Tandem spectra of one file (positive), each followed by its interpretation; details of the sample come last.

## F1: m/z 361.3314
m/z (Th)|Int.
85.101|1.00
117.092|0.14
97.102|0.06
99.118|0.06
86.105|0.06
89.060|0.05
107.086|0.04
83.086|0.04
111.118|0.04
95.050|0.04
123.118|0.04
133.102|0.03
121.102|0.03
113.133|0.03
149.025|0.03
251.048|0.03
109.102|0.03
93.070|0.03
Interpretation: Ion C21H45O4+, likely [M+H]+ of C21H44O4; structure open. (p = 0.95). Retention 5.9 min.
Structure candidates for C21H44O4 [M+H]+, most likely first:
  0.16 2-[2-(2-pentadecoxyethoxy)ethoxy]ethanol, CCCCCCCCCCCCCCCOCCOCCOCCO
  0.03 1-[1-(1-dodecoxypropan-2-yloxy)propan-2-yloxy]propan-2-ol, CCCCCCCCCCCCOCC(C)OCC(C)OCC(C)O
  0.81 not listed
Fragment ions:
  83.086: C6H11+
  85.101: C6H13+
  97.102: C7H13+
  99.118: C7H15+
  107.086: C8H11+

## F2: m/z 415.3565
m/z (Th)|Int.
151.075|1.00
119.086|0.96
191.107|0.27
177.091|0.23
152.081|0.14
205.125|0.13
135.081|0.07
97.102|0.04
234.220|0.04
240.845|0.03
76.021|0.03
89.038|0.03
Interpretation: Composition C28H47O2+; not identified further. (p = 0.98). Retention 6.5 min.
Structure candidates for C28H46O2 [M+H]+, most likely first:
  0.16 CC(C)=CCCC(C)CCCC(C)CCCC1(C)CCc2cc(O)c(C)c(C)c2O1
  0.08 CC(=CCCC(C)CCCC1(C)CCc2c(C)c(O)cc(C)c2O1)CCCC(C)C
  0.07 CC(=CCC1=CC(=O)C(C)=C(C)C1=O)CCCC(C)CCCC(C)CCCC(C)C
  0.69 not listed
Fragment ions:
  97.102: C7H13+
  119.086: C9H11+
  135.081: C9H11O+
  151.075: C9H11O2+
  177.091: C11H13O2+
  191.107: C12H15O2+

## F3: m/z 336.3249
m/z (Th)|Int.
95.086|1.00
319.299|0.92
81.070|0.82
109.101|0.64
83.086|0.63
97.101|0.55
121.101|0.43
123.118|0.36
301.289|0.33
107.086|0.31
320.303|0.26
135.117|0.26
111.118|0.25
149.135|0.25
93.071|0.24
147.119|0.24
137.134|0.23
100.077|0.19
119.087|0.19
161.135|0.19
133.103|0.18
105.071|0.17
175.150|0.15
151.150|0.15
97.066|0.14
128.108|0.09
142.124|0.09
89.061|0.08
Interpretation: Composition C22H42NO+; not identified further. (p = 0.99). Retention 5.9 min.
Fragment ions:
  81.070: C6H9+
  83.086: C6H11+
  93.071: C7H9+
  95.086: C7H11+
  97.066: C6H9O+
  97.101: C7H13+
  107.086: C8H11+
  109.101: C8H13+
  121.101: C9H13+
  128.108: C7H14NO+
  135.117: C10H15+
  301.289: C22H37+
  319.299: C22H39O+

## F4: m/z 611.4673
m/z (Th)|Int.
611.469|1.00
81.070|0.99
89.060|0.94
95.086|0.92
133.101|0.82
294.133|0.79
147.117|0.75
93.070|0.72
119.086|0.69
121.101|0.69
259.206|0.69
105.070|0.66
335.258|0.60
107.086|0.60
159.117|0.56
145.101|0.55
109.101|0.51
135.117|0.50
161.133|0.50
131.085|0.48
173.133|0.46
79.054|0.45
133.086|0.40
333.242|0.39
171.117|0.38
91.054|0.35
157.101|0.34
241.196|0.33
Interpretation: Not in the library, but it fragments like DG 36:6 offset by -2.0157 = -H2. (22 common, 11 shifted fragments) Formula C39H62O5, [M+H]+. The scaffold is a hypothesis. Retention 5.8 min.
Fragment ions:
  79.054: C6H7+
  81.070: C6H9+
  91.054: C7H7+
  93.070: C7H9+
  95.086: C7H11+
  105.070: C8H9+
  107.086: C8H11+
  109.101: C8H13+
  119.086: C9H11+
  121.101: C9H13+
  131.085: C10H11+
  133.101: C10H13+
  135.117: C10H15+
  145.101: C11H13+
  147.117: C11H15+
  157.101: C12H13+
  159.117: C12H15+
  161.133: C12H17+
  171.117: C13H15+
  173.133: C13H17+
  259.206: C18H27O+
  333.242: C21H33O3+
  335.258: C21H35O3+
  611.469: C39H63O5+ (precursor)

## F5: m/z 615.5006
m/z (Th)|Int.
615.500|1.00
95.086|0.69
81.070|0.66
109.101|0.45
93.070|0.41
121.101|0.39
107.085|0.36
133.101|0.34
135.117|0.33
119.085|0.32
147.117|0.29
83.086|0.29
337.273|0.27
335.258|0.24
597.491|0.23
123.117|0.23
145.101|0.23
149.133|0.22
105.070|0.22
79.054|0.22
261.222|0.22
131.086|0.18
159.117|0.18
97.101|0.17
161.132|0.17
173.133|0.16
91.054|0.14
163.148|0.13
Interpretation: Best ion formula, uncertain: C39H67O5+. Retention 6.4 min.
Fragment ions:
  79.054: C6H7+
  81.070: C6H9+
  83.086: C6H11+
  91.054: C7H7+
  93.070: C7H9+
  95.086: C7H11+
  97.101: C7H13+
  105.070: C8H9+
  107.085: C8H11+
  109.101: C8H13+
  119.085: C9H11+
  121.101: C9H13+
  123.117: C9H15+
  131.086: C10H11+
  133.101: C10H13+
  135.117: C10H15+
  145.101: C11H13+
  147.117: C11H15+
  149.133: C11H17+
  159.117: C12H15+
  161.132: C12H17+
  163.148: C12H19+
  173.133: C13H17+
  261.222: C18H29O+
  335.258: C21H35O3+
  337.273: C21H37O3+
  597.491: C39H65O4+
  615.500: C39H67O5+ (precursor)

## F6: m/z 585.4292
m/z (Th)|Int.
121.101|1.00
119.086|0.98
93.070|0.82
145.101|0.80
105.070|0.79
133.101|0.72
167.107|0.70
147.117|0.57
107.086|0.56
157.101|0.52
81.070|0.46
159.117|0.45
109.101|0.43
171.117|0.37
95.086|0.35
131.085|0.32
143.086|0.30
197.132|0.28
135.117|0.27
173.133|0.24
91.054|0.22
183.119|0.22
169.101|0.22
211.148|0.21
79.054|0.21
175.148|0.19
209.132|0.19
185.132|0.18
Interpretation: Formula C40H56O3, ion [M+H]+. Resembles Antheraxanthin (CC(C=CC=C(C)C=CC1=C(C)CC(O)CC1(C)C)=CC=CC=C(C)C=CC=C(C)C=CC12OC1(C)CC(O)CC2(C)C) but not peak for peak; possibly an isomer. Class: Lipids and lipid-like molecules > Prenol lipids. Retention 6.0 min.
Fragment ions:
  93.070: C7H9+
  95.086: C7H11+
  105.070: C8H9+
  107.086: C8H11+
  109.101: C8H13+
  119.086: C9H11+
  121.101: C9H13+
  131.085: C10H11+
  133.101: C10H13+
  135.117: C10H15+
  143.086: C11H11+
  145.101: C11H13+
  147.117: C11H15+
  157.101: C12H13+
  159.117: C12H15+
  169.101: C13H13+
  171.117: C13H15+
  173.133: C13H17+
  175.148: C13H19+
  185.132: C14H17+
  197.132: C15H17+
  209.132: C16H17+
  211.148: C16H19+

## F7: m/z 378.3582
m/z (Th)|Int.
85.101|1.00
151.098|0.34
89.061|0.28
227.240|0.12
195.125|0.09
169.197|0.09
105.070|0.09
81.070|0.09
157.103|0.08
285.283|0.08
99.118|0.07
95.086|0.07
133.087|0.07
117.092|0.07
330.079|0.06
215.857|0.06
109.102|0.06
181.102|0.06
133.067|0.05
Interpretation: Composition C21H48NO4+; not identified further. Another ion of the same compound would help confirm this. (p = 0.94). Retention 5.9 min.
Fragment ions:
  81.070: C6H9+
  85.101: C6H13+
  95.086: C7H11+
  99.118: C7H15+
  105.070: C8H9+
  109.102: C8H13+
  117.092: C6H13O2+

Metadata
Sample origin: Zea mays with Bacillus subtilis
Acquired on: Q-Exactive
Preparation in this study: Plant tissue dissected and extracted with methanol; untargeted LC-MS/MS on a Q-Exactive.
Material: corn plant tissue
Extract: methanol
Treatment: Bacillus subtilis inoculation
Dataset: Corn-Bacillus Interaction V
Accession: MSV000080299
